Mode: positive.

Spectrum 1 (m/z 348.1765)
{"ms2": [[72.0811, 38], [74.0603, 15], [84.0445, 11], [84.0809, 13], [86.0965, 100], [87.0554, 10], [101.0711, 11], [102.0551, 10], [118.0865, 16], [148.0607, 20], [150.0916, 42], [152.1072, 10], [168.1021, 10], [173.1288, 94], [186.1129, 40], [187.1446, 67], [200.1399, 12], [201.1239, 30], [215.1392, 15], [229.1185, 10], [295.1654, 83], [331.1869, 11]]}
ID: C14H26N3O7+; most likely C14H25N3O7 as [M+H]+. No structure assigned. Retention time: 0.5 min.
Peaks: 72.0811 = C4H10N+; 74.0603 = C3H8NO+; 84.0445 = C4H6NO+; 84.0809 = C5H10N+; 86.0965 = C5H12N+; 87.0554 = C3H7N2O+; 101.0711 = C4H9N2O+; 102.0551 = C4H8NO2+; 118.0865 = C5H12NO2+; 148.0607 = C5H10NO4+; 150.0916 = C9H12NO+; 152.1072 = C9H14NO+; 168.1021 = C9H14NO2+; 173.1288 = C8H17N2O2+; 186.1129 = C9H16NO3+; 187.1446 = C9H19N2O2+; 200.1399 = C9H18N3O2+; 201.1239 = C9H17N2O3+; 215.1392 = C10H19N2O3+; 229.1185 = C10H17N2O4+

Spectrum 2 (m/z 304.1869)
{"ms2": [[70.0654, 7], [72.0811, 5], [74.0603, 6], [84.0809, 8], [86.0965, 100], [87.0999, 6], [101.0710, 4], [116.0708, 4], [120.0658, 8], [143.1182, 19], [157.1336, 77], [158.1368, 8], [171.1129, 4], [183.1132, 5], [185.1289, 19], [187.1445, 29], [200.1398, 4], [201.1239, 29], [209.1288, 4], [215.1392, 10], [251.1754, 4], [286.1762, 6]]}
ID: C13H26N3O5+; most likely C13H25N3O5 as [M+H]+. No structure assigned. Class: Polypeptides. Retention time: 0.5 min.
Peaks: 70.0654 = C4H8N+; 72.0811 = C4H10N+; 74.0603 = C3H8NO+; 84.0809 = C5H10N+; 86.0965 = C5H12N+; 101.0710 = C4H9N2O+; 120.0658 = C4H10NO3+; 143.1182 = C7H15N2O+; 157.1336 = C8H17N2O+; 183.1132 = C9H15N2O2+; 185.1289 = C9H17N2O2+; 187.1445 = C9H19N2O2+; 200.1398 = C9H18N3O2+; 201.1239 = C9H17N2O3+; 215.1392 = C10H19N2O3+ loss of C3H7NO2; 286.1762 = C13H24N3O4+ loss of H2O
Ranked candidates for C13H25N3O5 [M+H]+: Ile-Ala-Thr, CCC(C)C(N)C(=O)NC(C)C(=O)NC(C(=O)O)C(C)O (24%); Leu-Ala-Thr, CC(C)CC(N)C(=O)NC(C)C(=O)NC(C(=O)O)C(C)O (6%); something else (70%)

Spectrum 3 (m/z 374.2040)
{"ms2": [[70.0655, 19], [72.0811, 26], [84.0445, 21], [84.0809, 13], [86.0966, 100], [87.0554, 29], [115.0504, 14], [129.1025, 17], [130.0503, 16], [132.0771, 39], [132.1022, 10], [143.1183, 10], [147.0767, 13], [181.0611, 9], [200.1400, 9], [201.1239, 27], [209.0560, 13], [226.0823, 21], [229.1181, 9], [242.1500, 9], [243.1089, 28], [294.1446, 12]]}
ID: C15H28N5O6+; most likely C15H27N5O6 as [M+H]+. No structure assigned. Class: Polypeptides. Retention time: 0.6 min.
Peaks: 70.0655 = C4H8N+; 72.0811 = C4H10N+; 84.0445 = C4H6NO+; 84.0809 = C5H10N+; 86.0966 = C5H12N+; 87.0554 = C3H7N2O+; 115.0504 = C4H7N2O2+; 129.1025 = C6H13N2O+; 130.0503 = C5H8NO3+; 132.0771 = C4H10N3O2+; 132.1022 = C6H14NO2+; 143.1183 = C7H15N2O+; 147.0767 = C5H11N2O3+; 181.0611 = C8H9N2O3+; 200.1400 = C9H18N3O2+; 201.1239 = C9H17N2O3+; 226.0823 = C9H12N3O4+; 229.1181 = C10H17N2O4+; 242.1500 = C11H20N3O3+; 243.1089 = C9H15N4O4+; 294.1446 = C14H20N3O4+ loss of CH8N2O2
Ranked candidates for C15H27N5O6 [M+H]+: Asn-Gln-Ile, CCC(C)C(NC(=O)C(CCC(N)=O)NC(=O)C(N)CC(N)=O)C(=O)O (9%); Asn-Gln-Leu, CC(C)CC(NC(=O)C(CCC(N)=O)NC(=O)C(N)CC(N)=O)C(=O)O (7%); something else (84%)

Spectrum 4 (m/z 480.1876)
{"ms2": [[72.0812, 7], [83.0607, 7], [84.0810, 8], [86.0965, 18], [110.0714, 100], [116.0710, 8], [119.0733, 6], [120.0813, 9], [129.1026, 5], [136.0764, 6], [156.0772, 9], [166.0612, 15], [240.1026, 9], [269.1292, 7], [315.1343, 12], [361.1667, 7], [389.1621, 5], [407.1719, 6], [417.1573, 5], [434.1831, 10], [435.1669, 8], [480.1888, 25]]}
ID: C24H26N5O6+; most likely C24H25N5O6 as [M+H]+. No structure assigned. Class: Carboxylic acids and derivatives. Retention time: 0.8 min.
Peaks: 72.0812 = C4H10N+; 83.0607 = C4H7N2+; 84.0810 = C5H10N+; 86.0965 = C5H12N+; 110.0714 = C5H8N3+; 116.0710 = C5H10NO2+; 120.0813 = C8H10N+; 129.1026 = C6H13N2O+; 136.0764 = C8H10NO+; 156.0772 = C6H10N3O2+; 166.0612 = C7H8N3O2+; 240.1026 = C15H14NO2+; 269.1292 = C16H17N2O2+; 315.1343 = C17H19N2O4+; 361.1667 = C21H21N4O2+; 389.1621 = C22H21N4O3+ loss of C2H5NO3; 407.1719 = C22H23N4O4+ loss of C2H3NO2; 417.1573 = C23H21N4O4+ loss of CH5NO2; 434.1831 = C23H24N5O4+ loss of CH2O2; 435.1669 = C23H23N4O5+ loss of CH3NO; 480.1888 = C24H26N5O6+ (precursor)
Ranked candidates for C24H25N5O6 [M+H]+: NC1Cc2ccc(O)c(c2)Oc2ccc(cc2)CC(C(=O)O)NC(=O)C(Cc2cnc[nH]2)NC1=O (in silico) (12%); something else (88%)

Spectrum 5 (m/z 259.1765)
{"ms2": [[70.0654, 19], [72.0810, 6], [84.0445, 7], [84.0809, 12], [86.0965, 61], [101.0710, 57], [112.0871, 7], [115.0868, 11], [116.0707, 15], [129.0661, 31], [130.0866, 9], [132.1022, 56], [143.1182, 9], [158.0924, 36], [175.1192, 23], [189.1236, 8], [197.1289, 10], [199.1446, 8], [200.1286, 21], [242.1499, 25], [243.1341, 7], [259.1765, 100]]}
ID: C11H23N4O3+; most likely C11H22N4O3 as [M+H]+. No structure assigned. Class: Carboxylic acids and derivatives. Retention time: 0.8 min.
Peaks: 70.0654 = C4H8N+; 72.0810 = C4H10N+; 84.0445 = C4H6NO+; 84.0809 = C5H10N+; 86.0965 = C5H12N+; 101.0710 = C4H9N2O+; 112.0871 = C5H10N3+; 115.0868 = C5H11N2O+; 116.0707 = C5H10NO2+; 129.0661 = C5H9N2O2+; 130.0866 = C6H12NO2+; 132.1022 = C6H14NO2+; 143.1182 = C7H15N2O+; 158.0924 = C6H12N3O2+; 175.1192 = C6H15N4O2+ loss of C5H8O; 189.1236 = C8H17N2O3+ loss of C3H6N2; 197.1289 = C10H17N2O2+ loss of CH6N2O; 199.1446 = C10H19N2O2+ loss of CH4N2O; 200.1286 = C10H18NO3+ loss of CH5N3; 242.1499 = C11H20N3O3+ loss of NH3; 259.1765 = C11H23N4O3+ (precursor)

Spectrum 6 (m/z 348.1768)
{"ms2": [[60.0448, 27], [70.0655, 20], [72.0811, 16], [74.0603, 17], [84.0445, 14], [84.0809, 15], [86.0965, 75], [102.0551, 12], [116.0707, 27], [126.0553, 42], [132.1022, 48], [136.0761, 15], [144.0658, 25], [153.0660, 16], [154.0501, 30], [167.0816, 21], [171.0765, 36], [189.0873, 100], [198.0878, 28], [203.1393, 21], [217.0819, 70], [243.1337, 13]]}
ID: C14H26N3O7+; most likely C14H25N3O7 as [M+H]+. No structure assigned. Retention time: 0.9 min.
Peaks: 60.0448 = C2H6NO+; 70.0655 = C4H8N+; 72.0811 = C4H10N+; 74.0603 = C3H8NO+; 84.0445 = C4H6NO+; 84.0809 = C5H10N+; 86.0965 = C5H12N+; 102.0551 = C4H8NO2+; 116.0707 = C5H10NO2+; 126.0553 = C6H8NO2+; 132.1022 = C6H14NO2+; 136.0761 = C8H10NO+; 144.0658 = C6H10NO3+; 153.0660 = C7H9N2O2+; 154.0501 = C7H8NO3+; 167.0816 = C8H11N2O2+; 171.0765 = C7H11N2O3+; 189.0873 = C7H13N2O4+; 198.0878 = C8H12N3O3+; 203.1393 = C9H19N2O3+; 217.0819 = C8H13N2O5+; 243.1337 = C11H19N2O4+

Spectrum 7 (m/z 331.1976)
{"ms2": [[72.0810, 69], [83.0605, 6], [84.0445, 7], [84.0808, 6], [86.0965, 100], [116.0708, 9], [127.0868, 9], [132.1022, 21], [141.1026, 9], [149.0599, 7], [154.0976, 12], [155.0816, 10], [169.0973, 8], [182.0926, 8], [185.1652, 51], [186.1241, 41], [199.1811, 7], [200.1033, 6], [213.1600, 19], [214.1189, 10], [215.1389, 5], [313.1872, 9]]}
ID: C14H27N4O5+; most likely C14H26N4O5 as [M+H]+. No structure assigned. Retention time: 0.9 min.
Peaks: 72.0810 = C4H10N+; 83.0605 = C4H7N2+; 84.0445 = C4H6NO+; 84.0808 = C5H10N+; 86.0965 = C5H12N+; 116.0708 = C5H10NO2+; 127.0868 = C6H11N2O+; 132.1022 = C6H14NO2+; 141.1026 = C7H13N2O+; 149.0599 = C9H9O2+; 154.0976 = C7H12N3O+; 155.0816 = C7H11N2O2+; 169.0973 = C8H13N2O2+; 182.0926 = C8H12N3O2+; 185.1652 = C10H21N2O+; 186.1241 = C8H16N3O2+; 199.1811 = C11H23N2O+; 200.1033 = C8H14N3O3+; 213.1600 = C11H21N2O2+; 214.1189 = C9H16N3O3+; 215.1389 = C10H19N2O3+; 313.1872 = C14H25N4O4+ loss of H2O
Ranked candidates for C14H26N4O5 [M+H]+: Gln-Ala-Ile, CCC(C)C(NC(=O)C(C)NC(=O)C(N)CCC(N)=O)C(=O)O (6%); Gln-Ala-Leu, CC(C)CC(NC(=O)C(C)NC(=O)C(N)CCC(N)=O)C(=O)O (5%); something else (89%)

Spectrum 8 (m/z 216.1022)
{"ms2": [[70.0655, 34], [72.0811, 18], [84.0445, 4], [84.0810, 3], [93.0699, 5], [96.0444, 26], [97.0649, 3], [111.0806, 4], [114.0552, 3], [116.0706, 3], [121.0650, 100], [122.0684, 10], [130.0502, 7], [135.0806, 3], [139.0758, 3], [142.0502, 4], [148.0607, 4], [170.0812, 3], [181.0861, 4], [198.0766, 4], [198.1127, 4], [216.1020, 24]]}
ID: Ion formula C13H14NO2+; adduct and structure open. Retention time: 0.9 min.
Peaks: 70.0655 = C4H8N+; 93.0699 = C7H9+; 96.0444 = C5H6NO+; 111.0806 = C7H11O+; 121.0650 = C8H9O+ loss of C5H5NO; 216.1020 = C13H14NO2+ (precursor)

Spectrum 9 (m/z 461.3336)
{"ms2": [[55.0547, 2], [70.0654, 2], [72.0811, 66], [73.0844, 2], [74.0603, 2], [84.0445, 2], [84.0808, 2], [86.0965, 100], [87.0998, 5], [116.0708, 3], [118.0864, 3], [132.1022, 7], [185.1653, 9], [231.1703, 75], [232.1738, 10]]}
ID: Ion formula C22H45N4O6+; adduct and structure open. Class: Carboxylic acids and derivatives. Retention time: 0.9 min.
Peaks: 72.0811 = C4H10N+; 86.0965 = C5H12N+; 132.1022 = C6H14NO2+; 185.1653 = C10H21N2O+; 231.1703 = C11H23N2O3+

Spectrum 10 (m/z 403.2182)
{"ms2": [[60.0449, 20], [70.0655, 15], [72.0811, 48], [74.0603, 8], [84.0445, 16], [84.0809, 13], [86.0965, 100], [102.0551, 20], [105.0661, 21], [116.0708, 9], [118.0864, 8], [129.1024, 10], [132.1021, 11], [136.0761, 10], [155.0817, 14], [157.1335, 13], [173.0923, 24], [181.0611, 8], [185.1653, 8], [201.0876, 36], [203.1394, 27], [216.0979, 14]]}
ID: C17H31N4O7+; most likely C17H30N4O7 as [M+H]+. No structure assigned. Retention time: 0.9 min.
Peaks: 60.0449 = C2H6NO+; 70.0655 = C4H8N+; 72.0811 = C4H10N+; 74.0603 = C3H8NO+; 84.0445 = C4H6NO+; 84.0809 = C5H10N+; 86.0965 = C5H12N+; 102.0551 = C4H8NO2+; 105.0661 = C3H9N2O2+; 116.0708 = C5H10NO2+; 118.0864 = C5H12NO2+; 129.1024 = C6H13N2O+; 132.1021 = C6H14NO2+; 136.0761 = C8H10NO+; 155.0817 = C7H11N2O2+; 157.1335 = C8H17N2O+; 173.0923 = C7H13N2O3+; 181.0611 = C8H9N2O3+; 185.1653 = C10H21N2O+; 201.0876 = C8H13N2O4+; 203.1394 = C9H19N2O3+; 216.0979 = C8H14N3O4+

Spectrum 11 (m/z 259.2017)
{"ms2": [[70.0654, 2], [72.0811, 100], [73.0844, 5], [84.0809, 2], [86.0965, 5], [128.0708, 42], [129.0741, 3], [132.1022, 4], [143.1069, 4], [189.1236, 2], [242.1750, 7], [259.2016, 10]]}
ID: C13H27N2O3+; most likely C13H26N2O3 as [M+H]+. No structure assigned. Retention time: 1.0 min.
Peaks: 72.0811 = C4H10N+; 86.0965 = C5H12N+; 128.0708 = C6H10NO2+; 132.1022 = C6H14NO2+; 143.1069 = C8H15O2+; 242.1750 = C13H24NO3+ loss of NH3; 259.2016 = C13H27N2O3+ (precursor)
Ranked candidates for C13H26N2O3 [M+H]+: NCCCCNC(=O)CCCCCCCC(=O)O (in silico) (15%); something else (85%)

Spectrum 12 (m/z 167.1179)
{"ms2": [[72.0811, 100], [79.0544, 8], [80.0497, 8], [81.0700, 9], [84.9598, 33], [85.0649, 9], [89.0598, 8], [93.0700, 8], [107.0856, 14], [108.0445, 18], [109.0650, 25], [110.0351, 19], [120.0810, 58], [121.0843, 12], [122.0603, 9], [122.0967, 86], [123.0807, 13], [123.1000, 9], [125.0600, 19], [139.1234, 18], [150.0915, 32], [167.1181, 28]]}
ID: Ion formula C9H15N2O+; adduct and structure open. Retention time: 1.0 min.
Peaks: 72.0811 = C4H10N+ loss of C5H5NO; 79.0544 = C6H7+ loss of C3H8N2O; 80.0497 = C5H6N+ loss of C4H9NO; 81.0700 = C6H9+ loss of C3H6N2O; 85.0649 = C5H9O+ loss of C4H6N2; 93.0700 = C7H9+ loss of C2H6N2O; 107.0856 = C8H11+ loss of CH4N2O; 108.0445 = C6H6NO+ loss of C3H9N; 109.0650 = C7H9O+ loss of C2H6N2; 120.0810 = C8H10N+ loss of CH5NO; 122.0603 = C7H8NO+ loss of C2H7N; 122.0967 = C8H12N+ loss of CH3NO; 123.0807 = C8H11O+ loss of CH4N2; 139.1234 = C8H15N2+ loss of CO; 150.0915 = C9H12NO+ loss of NH3; 167.1181 = C9H15N2O+ (precursor)
Ranked candidates for C9H14N2O [M+H]+: NCCCCn1cccc1C=O (in silico) (12%); NCCCCc1ccc(C=O)[nH]1 (in silico) (4%); something else (84%)

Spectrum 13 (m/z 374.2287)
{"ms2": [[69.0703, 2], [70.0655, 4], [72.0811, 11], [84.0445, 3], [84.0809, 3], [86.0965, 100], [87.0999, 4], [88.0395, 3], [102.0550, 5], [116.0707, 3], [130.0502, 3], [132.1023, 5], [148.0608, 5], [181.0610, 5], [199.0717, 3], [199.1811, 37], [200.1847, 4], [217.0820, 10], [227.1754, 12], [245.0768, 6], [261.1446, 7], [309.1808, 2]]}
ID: C17H32N3O6+; most likely C17H31N3O6 as [M+H]+. No structure assigned. Retention time: 1.2 min.
Peaks: 72.0811 = C4H10N+; 86.0965 = C5H12N+; 102.0550 = C4H8NO2+; 132.1023 = C6H14NO2+; 148.0608 = C5H10NO4+; 181.0610 = C8H9N2O3+; 199.1811 = C11H23N2O+; 217.0820 = C8H13N2O5+; 227.1754 = C12H23N2O2+; 245.0768 = C9H13N2O6+; 261.1446 = C11H21N2O5+
Ranked candidates for C17H31N3O6 [M+H]+: Ile-Ile-Glu, CCC(C)C(N)C(=O)NC(C(=O)NC(CCC(=O)O)C(=O)O)C(C)CC (6%); Leu-Leu-Glu, CC(C)CC(N)C(=O)NC(CC(C)C)C(=O)NC(CCC(=O)O)C(=O)O (6%); Ile-Leu-Glu, CCC(C)C(N)C(=O)NC(CC(C)C)C(=O)NC(CCC(=O)O)C(=O)O (5%); something else (83%)

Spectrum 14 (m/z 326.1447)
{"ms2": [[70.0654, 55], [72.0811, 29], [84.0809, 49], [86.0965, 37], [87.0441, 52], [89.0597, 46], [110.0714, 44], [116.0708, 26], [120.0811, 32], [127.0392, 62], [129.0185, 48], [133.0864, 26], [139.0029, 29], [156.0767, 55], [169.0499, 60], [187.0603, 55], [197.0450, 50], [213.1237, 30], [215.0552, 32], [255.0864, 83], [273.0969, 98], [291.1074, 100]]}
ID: Ion formula C12H24NO9+; adduct and structure open. Class: Carboxylic acids and derivatives. Retention time: 1.2 min.
Peaks: 87.0441 = C4H7O2+; 89.0597 = C4H9O2+; 127.0392 = C6H7O3+; 129.0185 = C5H5O4+; 133.0864 = C6H13O3+; 169.0499 = C8H9O4+; 197.0450 = C9H9O5+; 215.0552 = C9H11O6+; 255.0864 = C12H15O6+ loss of H9NO3; 273.0969 = C12H17O7+ loss of 2 H2O + NH3; 291.1074 = C12H19O8+ loss of H2O + NH3

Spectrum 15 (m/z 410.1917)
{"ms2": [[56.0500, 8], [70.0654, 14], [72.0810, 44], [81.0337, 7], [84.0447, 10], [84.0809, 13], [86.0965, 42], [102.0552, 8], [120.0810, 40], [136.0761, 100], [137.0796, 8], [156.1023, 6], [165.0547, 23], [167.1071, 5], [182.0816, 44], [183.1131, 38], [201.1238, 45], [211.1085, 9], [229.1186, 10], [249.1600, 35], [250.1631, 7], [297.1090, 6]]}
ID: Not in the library, but it fragments like Glu-Val-Phe (CC(C)C(NC(=O)C(N)CCC(=O)O)C(=O)NC(Cc1ccccc1)C(=O)O) offset by +15.9949 = +O. That gives C19H27N3O7 ([M+H]+). The scaffold is a hypothesis. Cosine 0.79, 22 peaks. Retention time: 1.3 min.
Peaks: 56.0500 = C3H6N+; 70.0654 = C4H8N+; 72.0810 = C4H10N+; 84.0447 = C4H6NO+; 84.0809 = C5H10N+; 86.0965 = C5H12N+; 102.0552 = C4H8NO2+; 120.0810 = C8H10N+; 136.0761 = C8H10NO+; 156.1023 = C8H14NO2+; 165.0547 = C9H9O3+; 182.0816 = C9H12NO3+; 183.1131 = C9H15N2O2+; 201.1238 = C9H17N2O3+; 211.1085 = C10H15N2O3+; 229.1186 = C10H17N2O4+

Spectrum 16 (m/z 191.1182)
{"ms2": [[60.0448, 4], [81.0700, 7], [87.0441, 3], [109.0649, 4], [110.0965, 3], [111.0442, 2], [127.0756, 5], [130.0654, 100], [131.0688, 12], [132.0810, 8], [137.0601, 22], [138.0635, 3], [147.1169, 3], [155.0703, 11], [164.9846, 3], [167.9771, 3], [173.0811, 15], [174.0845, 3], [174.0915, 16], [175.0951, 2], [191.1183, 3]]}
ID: Ion formula C11H15N2O+; adduct and structure open. Class: Indoles and derivatives. Retention time: 1.4 min.
Peaks: 60.0448 = C2H6NO+; 81.0700 = C6H9+; 109.0649 = C7H9O+ loss of C4H6N2; 130.0654 = C9H8N+ loss of C2H7NO; 132.0810 = C9H10N+ loss of C2H5NO; 174.0915 = C11H12NO+ loss of NH3; 191.1183 = C11H15N2O+ (precursor)

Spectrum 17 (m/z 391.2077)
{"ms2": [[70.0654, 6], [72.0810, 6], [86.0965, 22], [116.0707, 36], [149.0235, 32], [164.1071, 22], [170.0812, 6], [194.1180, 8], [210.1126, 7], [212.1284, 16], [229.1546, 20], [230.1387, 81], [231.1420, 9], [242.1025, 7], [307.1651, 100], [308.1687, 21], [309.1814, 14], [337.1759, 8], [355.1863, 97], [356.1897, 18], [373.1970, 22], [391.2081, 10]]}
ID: C17H31N2O8+; most likely C17H30N2O8 as [M+H]+. No structure assigned. Class: Carboxylic acids and derivatives. Retention time: 1.4 min.
Peaks: 70.0654 = C4H8N+; 72.0810 = C4H10N+; 86.0965 = C5H12N+; 116.0707 = C5H10NO2+; 149.0235 = C8H5O3+; 164.1071 = C10H14NO+; 170.0812 = C8H12NO3+; 194.1180 = C11H16NO2+; 210.1126 = C11H16NO3+; 212.1284 = C11H18NO3+; 229.1546 = C11H21N2O3+; 230.1387 = C11H20NO4+; 242.1025 = C11H16NO5+; 307.1651 = C16H23N2O4+ loss of CH8O4; 309.1814 = C16H25N2O4+ loss of CH6O4; 337.1759 = C17H25N2O5+ loss of 3 H2O; 355.1863 = C17H27N2O6+ loss of 2 H2O; 373.1970 = C17H29N2O7+ loss of H2O; 391.2081 = C17H31N2O8+ (precursor)
Ranked candidates for C17H30N2O8 [M+H]+: CC(C)CC(NCC(=O)C(O)C(O)C(O)CO)C(=O)N1CCCC1C(=O)O (in silico) (15%); something else (85%)

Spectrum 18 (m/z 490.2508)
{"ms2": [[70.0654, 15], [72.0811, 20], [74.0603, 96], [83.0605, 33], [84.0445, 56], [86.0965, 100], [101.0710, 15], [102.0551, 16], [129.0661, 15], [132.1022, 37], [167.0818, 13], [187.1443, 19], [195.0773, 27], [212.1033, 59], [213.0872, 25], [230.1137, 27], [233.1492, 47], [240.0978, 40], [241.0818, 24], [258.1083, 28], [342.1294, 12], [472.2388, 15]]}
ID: C20H36N5O9+; most likely C20H35N5O9 as [M+H]+. No structure assigned. Retention time: 1.4 min.
Peaks: 70.0654 = C4H8N+; 72.0811 = C4H10N+; 74.0603 = C3H8NO+; 83.0605 = C4H7N2+; 84.0445 = C4H6NO+; 86.0965 = C5H12N+; 101.0710 = C4H9N2O+; 102.0551 = C4H8NO2+; 129.0661 = C5H9N2O2+; 132.1022 = C6H14NO2+; 167.0818 = C8H11N2O2+; 187.1443 = C9H19N2O2+; 195.0773 = C9H11N2O3+; 212.1033 = C9H14N3O3+; 213.0872 = C9H13N2O4+; 230.1137 = C9H16N3O4+; 233.1492 = C10H21N2O4+; 240.0978 = C10H14N3O4+; 241.0818 = C10H13N2O5+; 258.1083 = C10H16N3O5+; 342.1294 = C14H20N3O7+

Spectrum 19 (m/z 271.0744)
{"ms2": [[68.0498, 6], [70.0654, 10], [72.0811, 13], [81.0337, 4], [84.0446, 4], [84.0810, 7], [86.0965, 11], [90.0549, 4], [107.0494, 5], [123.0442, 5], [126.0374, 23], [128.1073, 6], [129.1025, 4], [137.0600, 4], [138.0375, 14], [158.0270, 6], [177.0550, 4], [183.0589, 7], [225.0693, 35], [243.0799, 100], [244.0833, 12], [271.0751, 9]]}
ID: Ion formula probably C11H15N2O4S+. Retention time: 1.7 min.
Peaks: 68.0498 = C4H6N+; 70.0654 = C4H8N+; 72.0811 = C4H10N+; 84.0446 = C4H6NO+; 84.0810 = C5H10N+; 86.0965 = C5H12N+; 107.0494 = C7H7O+; 123.0442 = C7H7O2+; 126.0374 = C6H8NS+; 138.0375 = C7H8NS+; 158.0270 = C6H8NO2S+; 183.0589 = C8H11N2OS+ loss of C3H4O3; 225.0693 = C10H13N2O2S+ loss of CH2O2; 243.0799 = C10H15N2O3S+ loss of CO; 271.0751 = C11H15N2O4S+ (precursor)

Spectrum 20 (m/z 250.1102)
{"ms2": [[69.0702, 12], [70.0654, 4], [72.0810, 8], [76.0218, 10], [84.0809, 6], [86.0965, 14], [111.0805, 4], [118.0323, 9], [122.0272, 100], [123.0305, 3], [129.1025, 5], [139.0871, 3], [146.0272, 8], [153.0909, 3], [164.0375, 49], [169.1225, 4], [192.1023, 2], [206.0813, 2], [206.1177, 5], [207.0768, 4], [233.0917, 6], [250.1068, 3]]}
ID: C10H20NO4S+; most likely C10H19NO4S as [M+H]+. No structure assigned. Retention time: 1.9 min.
Peaks: 69.0702 = C5H9+; 72.0810 = C4H10N+; 76.0218 = C2H6NS+; 84.0809 = C5H10N+; 86.0965 = C5H12N+; 111.0805 = C7H11O+; 118.0323 = C4H8NOS+; 122.0272 = C3H8NO2S+; 146.0272 = C5H8NO2S+; 164.0375 = C5H10NO3S+ loss of C5H10O
Ranked candidates for C10H19NO4S [M+H]+: N-acetylfelinine*, CC(=O)NC(CSC(C)(C)CCO)C(=O)O (17%); CC(=O)NC(CSCCC(C)(C)O)C(=O)O (4%); something else (79%)

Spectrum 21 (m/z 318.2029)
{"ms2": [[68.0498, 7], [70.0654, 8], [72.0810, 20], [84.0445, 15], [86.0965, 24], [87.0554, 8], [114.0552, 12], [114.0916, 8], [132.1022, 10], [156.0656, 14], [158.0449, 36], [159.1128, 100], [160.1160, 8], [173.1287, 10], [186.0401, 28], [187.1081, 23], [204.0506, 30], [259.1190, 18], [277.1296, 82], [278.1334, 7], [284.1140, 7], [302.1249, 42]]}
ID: C14H28N3O5+; most likely C14H27N3O5 as [M+H]+. No structure assigned. Class: Carboxylic acids and derivatives. Retention time: 2.1 min.
Peaks: 68.0498 = C4H6N+; 70.0654 = C4H8N+; 72.0810 = C4H10N+; 84.0445 = C4H6NO+; 86.0965 = C5H12N+; 87.0554 = C3H7N2O+; 114.0552 = C5H8NO2+; 114.0916 = C6H12NO+; 132.1022 = C6H14NO2+; 156.0656 = C7H10NO3+; 158.0449 = C6H8NO4+; 159.1128 = C7H15N2O2+; 173.1287 = C8H17N2O2+; 187.1081 = C8H15N2O3+
Ranked candidates for C14H27N3O5 [M+H]+: Ser-Val-Leu, CC(C)CC(NC(=O)C(NC(=O)C(N)CO)C(C)C)C(=O)O (6%); Ser-Val-Ile, CCC(C)C(NC(=O)C(NC(=O)C(N)CO)C(C)C)C(=O)O (6%); something else (88%)

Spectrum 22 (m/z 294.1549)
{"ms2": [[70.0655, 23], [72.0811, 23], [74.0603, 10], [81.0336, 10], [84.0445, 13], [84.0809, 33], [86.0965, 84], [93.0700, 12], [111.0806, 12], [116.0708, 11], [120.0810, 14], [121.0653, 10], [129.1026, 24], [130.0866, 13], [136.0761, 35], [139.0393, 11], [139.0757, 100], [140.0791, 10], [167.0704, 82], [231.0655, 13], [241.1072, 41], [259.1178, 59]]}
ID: Ion formula C12H24NO7+; adduct and structure open. Retention time: 2.2 min.
Peaks: 81.0336 = C5H5O+; 93.0700 = C7H9+; 111.0806 = C7H11O+; 121.0653 = C8H9O+; 139.0393 = C7H7O3+; 139.0757 = C8H11O2+; 167.0704 = C9H11O3+; 241.1072 = C12H17O5+ loss of 2 H2O + NH3; 259.1178 = C12H19O6+ loss of H2O + NH3

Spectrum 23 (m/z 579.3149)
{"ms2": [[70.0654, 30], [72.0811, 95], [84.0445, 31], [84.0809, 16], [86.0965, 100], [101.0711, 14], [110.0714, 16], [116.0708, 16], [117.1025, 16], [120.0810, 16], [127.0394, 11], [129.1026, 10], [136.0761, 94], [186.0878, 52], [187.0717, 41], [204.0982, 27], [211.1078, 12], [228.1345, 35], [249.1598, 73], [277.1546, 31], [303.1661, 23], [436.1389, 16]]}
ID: C27H43N6O8+; most likely C27H42N6O8 as [M+H]+. No structure assigned. Retention time: 2.3 min.
Peaks: 70.0654 = C4H8N+; 72.0811 = C4H10N+; 84.0445 = C4H6NO+; 84.0809 = C5H10N+; 86.0965 = C5H12N+; 101.0711 = C4H9N2O+; 110.0714 = C5H8N3+; 116.0708 = C5H10NO2+; 117.1025 = C5H13N2O+; 120.0810 = C8H10N+; 127.0394 = C6H7O3+; 129.1026 = C6H13N2O+; 136.0761 = C8H10NO+; 186.0878 = C7H12N3O3+; 187.0717 = C7H11N2O4+; 204.0982 = C7H14N3O4+; 211.1078 = C10H15N2O3+; 228.1345 = C10H18N3O3+; 249.1598 = C14H21N2O2+; 277.1546 = C15H21N2O3+; 303.1661 = C12H23N4O5+

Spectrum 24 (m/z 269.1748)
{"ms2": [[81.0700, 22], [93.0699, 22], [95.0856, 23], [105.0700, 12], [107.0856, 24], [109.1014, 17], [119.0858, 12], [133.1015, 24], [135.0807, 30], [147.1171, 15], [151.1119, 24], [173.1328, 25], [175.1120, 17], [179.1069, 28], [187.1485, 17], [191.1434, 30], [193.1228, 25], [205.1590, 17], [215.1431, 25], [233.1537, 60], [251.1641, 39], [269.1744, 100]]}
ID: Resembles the [M+H-H2O]+ spectrum of Dihydroartemisinin (CC1CCC2C(C)C(O)OC3OC4(C)CCC1C32OO4, m/z 267.1591); the precursor differs by +H2. That gives C15H25O4+. Treat the relationship as a lead only. Retention time: 2.3 min.
Peaks: 81.0700 = C6H9+; 93.0699 = C7H9+; 95.0856 = C7H11+; 105.0700 = C8H9+; 107.0856 = C8H11+; 109.1014 = C8H13+; 119.0858 = C9H11+; 133.1015 = C10H13+; 135.0807 = C9H11O+; 147.1171 = C11H15+; 151.1119 = C10H15O+; 173.1328 = C13H17+ loss of C2H8O4; 175.1120 = C12H15O+ loss of C3H10O3; 187.1485 = C14H19+ loss of CH6O4; 191.1434 = C13H19O+ loss of C2H6O3; 193.1228 = C12H17O2+ loss of C3H8O2; 205.1590 = C14H21O+ loss of CH2O2 + H2O; 215.1431 = C15H19O+ loss of 3 H2O; 233.1537 = C15H21O2+ loss of 2 H2O; 251.1641 = C15H23O3+ loss of H2O; 269.1744 = C15H25O4+ (precursor)

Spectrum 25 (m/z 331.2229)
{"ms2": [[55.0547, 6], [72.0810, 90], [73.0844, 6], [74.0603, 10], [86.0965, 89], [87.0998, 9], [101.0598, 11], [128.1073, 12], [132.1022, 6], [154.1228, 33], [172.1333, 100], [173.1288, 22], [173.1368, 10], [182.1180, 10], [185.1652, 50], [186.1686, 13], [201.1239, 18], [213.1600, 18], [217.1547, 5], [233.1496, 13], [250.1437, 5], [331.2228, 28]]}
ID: C16H31N2O5+; most likely C16H30N2O5 as [M+H]+. No structure assigned. Class: Carboxylic acids and derivatives. Retention time: 2.3 min.
Peaks: 55.0547 = C4H7+; 72.0810 = C4H10N+; 74.0603 = C3H8NO+; 86.0965 = C5H12N+; 101.0598 = C5H9O2+; 128.1073 = C7H14NO+; 132.1022 = C6H14NO2+; 154.1228 = C9H16NO+; 172.1333 = C9H18NO2+; 173.1288 = C8H17N2O2+; 182.1180 = C10H16NO2+; 185.1652 = C10H21N2O+; 201.1239 = C9H17N2O3+; 213.1600 = C11H21N2O2+; 217.1547 = C10H21N2O3+; 233.1496 = C10H21N2O4+ loss of C6H10O; 250.1437 = C14H20NO3+ loss of C2H11NO2; 331.2228 = C16H31N2O5+ (precursor)

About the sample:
Organism: Homo sapiens
Instrument: Q Exactive
Study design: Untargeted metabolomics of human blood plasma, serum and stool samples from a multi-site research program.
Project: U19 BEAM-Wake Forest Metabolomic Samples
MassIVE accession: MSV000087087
